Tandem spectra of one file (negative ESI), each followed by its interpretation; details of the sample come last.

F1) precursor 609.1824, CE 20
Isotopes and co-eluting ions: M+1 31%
m/z 125.020 intensidad 0.07
m/z 150.991 intensidad 0.06
m/z 151.004 intensidad 0.11
m/z 152.005 intensidad 0.08
m/z 161.028 intensidad 0.11
m/z 164.011 intensidad 0.12
m/z 165.016 intensidad 0.04
m/z 173.068 intensidad 0.03
m/z 174.039 intensidad 0.05
m/z 175.002 intensidad 0.03
m/z 193.018 intensidad 0.07
m/z 199.025 intensidad 0.03
m/z 199.042 intensidad 0.05 C12H7O3-
m/z 207.150 intensidad 0.06
m/z 235.028 intensidad 0.05 C4H11O11-
m/z 257.086 intensidad 0.03
m/z 269.048 intensidad 0.04 C15H9O5-
m/z 286.034 intensidad 0.34
m/z 286.056 intensidad 0.06
m/z 295.810 intensidad 0.13
m/z 301.075 intensidad 1.00 C16H13O6-
m/z 302.030 intensidad 0.06
m/z 302.076 intensidad 0.10
m/z 302.316 intensidad 0.03
m/z 303.084 intensidad 0.04
m/z 325.064 intensidad 0.04
m/z 343.078 intensidad 0.08
m/z 351.040 intensidad 0.04
m/z 358.091 intensidad 0.04
m/z 367.087 intensidad 0.04 C13H19O12-
m/z 459.108 intensidad 0.10 C26H19O8- (loss of C2H14O7)
m/z 464.135 intensidad 0.03
m/z 490.152 intensidad 0.04
m/z 491.094 intensidad 0.04
m/z 564.162 intensidad 0.03
m/z 609.182 intensidad 0.27 C28H33O15- (precursor)
Call: C28H33O15-; most likely C28H34O15 as [M-H]-. No structure assigned. Likely class: Flavonoids. Estimated probability 0.94. It comes off at 0.4 min.
Possible structures for C28H34O15 [M-H]- (probability): Hesperidin, COc1ccc(C2CC(=O)c3c(O)cc(OC4OC(COC5OC(C)C(O)C(O)C5O)C(O)C(O)C4O)cc3O2)cc1O (28%); COc1ccc(C=CC(=O)c2c(O)cc(OC3OC(CO)C(O)C(O)C3OC3OC(C)C(O)C(O)C3O)cc2O)cc1O (13%); COc1cc(O)cc(C2CC(=O)c3c(O)cc(OC4OC(CO)C(O)C(O)C4OC4OC(C)C(O)C(O)C4O)cc3O2)c1 (9%); COc1ccc(C2CC(=O)c3c(O)cc(O)cc3O2)cc1OC1OC(COC2OC(C)C(O)C(O)C2O)C(O)C(O)C1O (5%); COc1ccc(C2CC(=O)c3c(O)cc(OC4OC(C)C(O)C(O)C4OC4OC(CO)C(O)C(O)C4O)cc3O2)cc1O (4%); not listed (41%)

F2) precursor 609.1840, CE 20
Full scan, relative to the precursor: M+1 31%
m/z 125.021 intensidad 0.03
m/z 149.060 intensidad 0.02
m/z 151.002 intensidad 0.12
m/z 164.012 intensidad 0.07
m/z 165.012 intensidad 0.03
m/z 174.030 intensidad 0.02
m/z 202.024 intensidad 0.03
m/z 241.047 intensidad 0.02
m/z 242.057 intensidad 0.06
m/z 257.087 intensidad 0.04 C8H17O9-
m/z 286.049 intensidad 0.10
m/z 301.072 intensidad 1.00 C16H13O6-
m/z 302.073 intensidad 0.26
m/z 325.071 intensidad 0.04 C18H13O6-
m/z 343.091 intensidad 0.04
m/z 609.180 intensidad 0.23 C28H33O15- (precursor)
Call: Hesperidin, C28H34O15, [M-H]-, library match (level 2). SMILES COc1ccc(C2CC(=O)c3c(O)cc(OC4OC(COC5OC(C)C(O)C(O)C5O)C(O)C(O)C4O)cc3O2)cc1O The isomer Neohesperidin (COc1ccc(C2CC(=O)c3c(O)cc(OC4OC(CO)C(O)C(O)C4OC4OC(C)C(O)C(O)C4O)cc3O2)cc1O) fits about as well. It comes off at 0.2 min.

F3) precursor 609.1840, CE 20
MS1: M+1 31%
m/z 149.063 intensidad 0.04
m/z 151.003 intensidad 0.18
m/z 152.005 intensidad 0.03
m/z 161.023 intensidad 0.02
m/z 164.014 intensidad 0.12
m/z 199.040 intensidad 0.04
m/z 200.039 intensidad 0.02
m/z 227.031 intensidad 0.06
m/z 242.053 intensidad 0.06
m/z 242.073 intensidad 0.02
m/z 257.078 intensidad 0.06
m/z 258.055 intensidad 0.02
m/z 283.071 intensidad 0.04
m/z 286.011 intensidad 0.04
m/z 286.046 intensidad 0.05
m/z 287.048 intensidad 0.03
m/z 301.071 intensidad 1.00 C16H13O6-
m/z 302.071 intensidad 0.29
m/z 303.073 intensidad 0.03
m/z 325.068 intensidad 0.02
m/z 343.082 intensidad 0.04 C18H15O7-
m/z 489.126 intensidad 0.04
m/z 609.188 intensidad 0.17 C28H33O15- (precursor)
Call: [M-H]- of C28H34O15. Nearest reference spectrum Hesperidin, COc1ccc(C2CC(=O)c3c(O)cc(OC4OC(COC5OC(C)C(O)C(O)C5O)C(O)C(O)C4O)cc3O2)cc1O; the fit is partial, so an isomer is as likely. Could also be Neohesperidin (COc1ccc(C2CC(=O)c3c(O)cc(OC4OC(CO)C(O)C(O)C4OC4OC(C)C(O)C(O)C4O)cc3O2)cc1O). It comes off at 0.2 min.

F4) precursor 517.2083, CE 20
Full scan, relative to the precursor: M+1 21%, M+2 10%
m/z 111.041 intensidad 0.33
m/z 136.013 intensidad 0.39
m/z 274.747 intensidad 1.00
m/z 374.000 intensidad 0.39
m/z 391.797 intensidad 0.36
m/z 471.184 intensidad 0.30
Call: Not annotated. It comes off at 0.4 min.

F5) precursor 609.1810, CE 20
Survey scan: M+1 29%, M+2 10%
m/z 125.025 intensidad 0.06 C6H5O3-
m/z 150.996 intensidad 0.05
m/z 151.007 intensidad 0.06
m/z 164.013 intensidad 0.06
m/z 174.032 intensidad 0.03
m/z 213.057 intensidad 0.04
m/z 227.036 intensidad 0.03
m/z 231.078 intensidad 0.04
m/z 242.066 intensidad 0.03
m/z 257.081 intensidad 0.08 C15H13O4-
m/z 259.063 intensidad 0.02
m/z 281.080 intensidad 0.02
m/z 286.037 intensidad 0.04
m/z 286.054 intensidad 0.03
m/z 301.068 intensidad 1.00
m/z 301.100 intensidad 0.08
m/z 302.073 intensidad 0.17
m/z 302.098 intensidad 0.03
m/z 325.056 intensidad 0.07
m/z 326.073 intensidad 0.02
m/z 329.028 intensidad 0.02
m/z 339.060 intensidad 0.04
m/z 343.087 intensidad 0.15 C11H19O12-
m/z 444.226 intensidad 0.03
m/z 459.112 intensidad 0.03
m/z 489.133 intensidad 0.03
m/z 609.175 intensidad 0.22
Call: C28H34O15, [M-H]-: Hesperidin or an isomer (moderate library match). O1C(COC2OC(C)C(O)C(O)C2O)C(O)C(O)C(O)C1Oc1cc(O)c2c(c1)OC(c1ccc(OC)c(O)c1)CC2=O Alternative with the same formula: Neohesperidin (COc1ccc(C2CC(=O)c3c(O)cc(OC4OC(CO)C(O)C(O)C4OC4OC(C)C(O)C(O)C4O)cc3O2)cc1O). It comes off at 0.3 min.

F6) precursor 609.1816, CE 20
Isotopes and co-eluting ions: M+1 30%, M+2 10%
m/z 135.039 intensidad 0.02
m/z 151.003 intensidad 0.12
m/z 152.008 intensidad 0.03
m/z 164.010 intensidad 0.06
m/z 165.017 intensidad 0.03
m/z 199.049 intensidad 0.04
m/z 201.028 intensidad 0.03
m/z 215.031 intensidad 0.03
m/z 242.060 intensidad 0.06
m/z 257.087 intensidad 0.05 C8H17O9-
m/z 286.052 intensidad 0.12
m/z 301.072 intensidad 1.00 C16H13O6-
m/z 302.078 intensidad 0.18
m/z 303.080 intensidad 0.05
m/z 325.075 intensidad 0.06
m/z 340.093 intensidad 0.03
m/z 343.083 intensidad 0.03 C18H15O7-
m/z 459.117 intensidad 0.03
m/z 489.152 intensidad 0.02
m/z 609.177 intensidad 0.23 C28H33O15- (precursor)
Call: Level 2: Hesperidin | C28H34O15 | [M-H]- | COc1ccc(C2CC(=O)c3c(O)cc(OC4OC(COC5OC(C)C(O)C(O)C5O)C(O)C(O)C4O)cc3O2)cc1O A positional isomer or stereoisomer could give the same spectrum. Belongs to Phenylpropanoids and polyketides / Flavonoids. It comes off at 0.3 min.

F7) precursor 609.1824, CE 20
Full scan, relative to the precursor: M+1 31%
m/z 151.007 intensidad 0.11
m/z 199.042 intensidad 0.03 C12H7O3-
m/z 201.019 intensidad 0.02
m/z 202.034 intensidad 0.06
m/z 235.037 intensidad 0.02
m/z 242.059 intensidad 0.21
m/z 257.071 intensidad 0.08
m/z 268.029 intensidad 0.02
m/z 269.043 intensidad 0.02
m/z 286.052 intensidad 0.06
m/z 288.056 intensidad 0.03
m/z 300.024 intensidad 0.02
m/z 301.072 intensidad 1.00 C16H13O6-
m/z 302.053 intensidad 0.20
m/z 302.082 intensidad 0.16
m/z 302.176 intensidad 0.05
m/z 303.084 intensidad 0.06
m/z 325.075 intensidad 0.05
m/z 325.087 intensidad 0.02
m/z 326.070 intensidad 0.03
m/z 609.184 intensidad 0.11 C28H33O15- (precursor)
Call: Tentative: Hesperidin (C28H34O15, [M-H]-), COc1ccc(C2CC(=O)c3c(O)cc(OC4OC(COC5OC(C)C(O)C(O)C5O)C(O)C(O)C4O)cc3O2)cc1O, or a close isomer. Class: Flavonoids. It comes off at 0.3 min.

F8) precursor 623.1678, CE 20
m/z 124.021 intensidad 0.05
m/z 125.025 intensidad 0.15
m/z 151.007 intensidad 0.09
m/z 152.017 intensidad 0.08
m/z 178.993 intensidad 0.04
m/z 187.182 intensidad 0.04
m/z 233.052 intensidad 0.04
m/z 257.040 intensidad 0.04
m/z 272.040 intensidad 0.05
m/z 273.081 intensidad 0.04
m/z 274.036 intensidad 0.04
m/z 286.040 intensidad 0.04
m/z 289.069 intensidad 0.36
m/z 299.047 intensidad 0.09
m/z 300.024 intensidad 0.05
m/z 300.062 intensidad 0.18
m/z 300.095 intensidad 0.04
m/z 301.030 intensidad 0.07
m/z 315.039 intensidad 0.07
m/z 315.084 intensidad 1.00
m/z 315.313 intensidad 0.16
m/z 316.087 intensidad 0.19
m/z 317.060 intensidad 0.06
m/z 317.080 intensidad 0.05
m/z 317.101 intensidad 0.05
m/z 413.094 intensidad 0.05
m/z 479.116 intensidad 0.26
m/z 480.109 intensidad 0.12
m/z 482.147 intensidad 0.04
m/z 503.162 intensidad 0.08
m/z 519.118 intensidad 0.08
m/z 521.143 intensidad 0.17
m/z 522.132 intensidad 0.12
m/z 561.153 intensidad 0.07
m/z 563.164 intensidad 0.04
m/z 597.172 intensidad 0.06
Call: No confident match or formula. It comes off at 0.3 min.

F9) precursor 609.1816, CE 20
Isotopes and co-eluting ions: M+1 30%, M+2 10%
m/z 125.027 intensidad 0.05
m/z 149.056 intensidad 0.04
m/z 151.000 intensidad 0.13
m/z 164.012 intensidad 0.05
m/z 201.015 intensidad 0.03
m/z 242.055 intensidad 0.05
m/z 257.081 intensidad 0.03
m/z 283.058 intensidad 0.03
m/z 286.049 intensidad 0.08
m/z 287.055 intensidad 0.03
m/z 299.053 intensidad 0.03
m/z 301.070 intensidad 1.00
m/z 302.075 intensidad 0.17
m/z 303.076 intensidad 0.04
m/z 325.073 intensidad 0.07 C18H13O6-
m/z 343.076 intensidad 0.03
m/z 609.180 intensidad 0.21 C28H33O15- (precursor)
Call: Hesperidin, COc1ccc(C2CC(=O)c3c(O)cc(OC4OC(COC5OC(C)C(O)C(O)C5O)C(O)C(O)C4O)cc3O2)cc1O or a close isomer (C28H34O15, [M-H]-). Likely class: Flavonoids. Estimated probability 0.90. It comes off at 0.3 min.
Possible structures for C28H34O15 [M-H]- (probability): Hesperidin, COc1ccc(C2CC(=O)c3c(O)cc(OC4OC(COC5OC(C)C(O)C(O)C5O)C(O)C(O)C4O)cc3O2)cc1O (49%); Neohesperidin, COc1ccc(C2CC(=O)c3c(O)cc(OC4OC(CO)C(O)C(O)C4OC4OC(C)C(O)C(O)C4O)cc3O2)cc1O (15%); Clematin, COc1cc(C2CC(=O)c3c(O)cc(OC4OC(COC5OC(C)C(O)C(O)C5O)C(O)C(O)C4O)cc3O2)ccc1O (3%); not listed (33%)

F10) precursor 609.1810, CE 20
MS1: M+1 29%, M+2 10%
m/z 151.004 intensidad 0.07
m/z 153.016 intensidad 0.03
m/z 164.008 intensidad 0.04
m/z 199.040 intensidad 0.06 C12H7O3-
m/z 201.015 intensidad 0.04
m/z 241.051 intensidad 0.02
m/z 242.057 intensidad 0.05
m/z 257.082 intensidad 0.04 C15H13O4-
m/z 258.073 intensidad 0.02
m/z 286.046 intensidad 0.07
m/z 287.049 intensidad 0.03
m/z 301.071 intensidad 1.00 C16H13O6-
m/z 302.075 intensidad 0.23
m/z 303.077 intensidad 0.03
m/z 303.354 intensidad 0.02
m/z 343.081 intensidad 0.02 C18H15O7-
Call: C28H34O15, seen as [M-H]-. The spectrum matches Hesperidin, COc1ccc(C2CC(=O)c3c(O)cc(OC4OC(COC5OC(C)C(O)C(O)C5O)C(O)C(O)C4O)cc3O2)cc1O (MSI level 2). The spectrum does not separate it from Neohesperidin (COc1ccc(C2CC(=O)c3c(O)cc(OC4OC(CO)C(O)C(O)C4OC4OC(C)C(O)C(O)C4O)cc3O2)cc1O). It comes off at 0.3 min.

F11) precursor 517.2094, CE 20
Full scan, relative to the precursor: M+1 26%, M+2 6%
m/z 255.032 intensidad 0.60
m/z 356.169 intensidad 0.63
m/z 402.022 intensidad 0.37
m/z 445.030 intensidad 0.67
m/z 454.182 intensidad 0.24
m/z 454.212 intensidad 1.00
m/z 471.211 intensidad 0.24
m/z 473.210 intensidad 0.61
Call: Not annotated. It comes off at 0.4 min.

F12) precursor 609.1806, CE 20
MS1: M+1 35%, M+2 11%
m/z 125.023 intensidad 0.02
m/z 134.035 intensidad 0.03
m/z 151.004 intensidad 0.11
m/z 164.010 intensidad 0.08
m/z 165.015 intensidad 0.04
m/z 191.038 intensidad 0.03
m/z 202.177 intensidad 0.02
m/z 242.058 intensidad 0.07
m/z 257.077 intensidad 0.04
m/z 269.043 intensidad 0.02
m/z 286.049 intensidad 0.07
m/z 301.070 intensidad 1.00 C16H13O6-
m/z 302.073 intensidad 0.21
m/z 303.081 intensidad 0.02
m/z 325.076 intensidad 0.05 C11H17O11-
m/z 343.077 intensidad 0.03
m/z 459.118 intensidad 0.02
m/z 609.183 intensidad 0.30 C28H33O15- (precursor)
Call: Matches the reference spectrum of Hesperidin. Formula C28H34O15, ion [M-H]-, structure COc1ccc(C2CC(=O)c3c(O)cc(OC4OC(COC5OC(C)C(O)C(O)C5O)C(O)C(O)C4O)cc3O2)cc1O. Could also be Neohesperidin (COc1ccc(C2CC(=O)c3c(O)cc(OC4OC(CO)C(O)C(O)C4OC4OC(C)C(O)C(O)C4O)cc3O2)cc1O). Belongs to Flavonoids. It comes off at 0.3 min.

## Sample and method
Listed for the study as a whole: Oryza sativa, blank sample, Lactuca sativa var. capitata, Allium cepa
Acquired on: Waters Xevo G2 Q-Tof
Run details: organism: Citrus sphaerocarpa; biomaterial provider: Hoshi University; tissue: pericarp
Project: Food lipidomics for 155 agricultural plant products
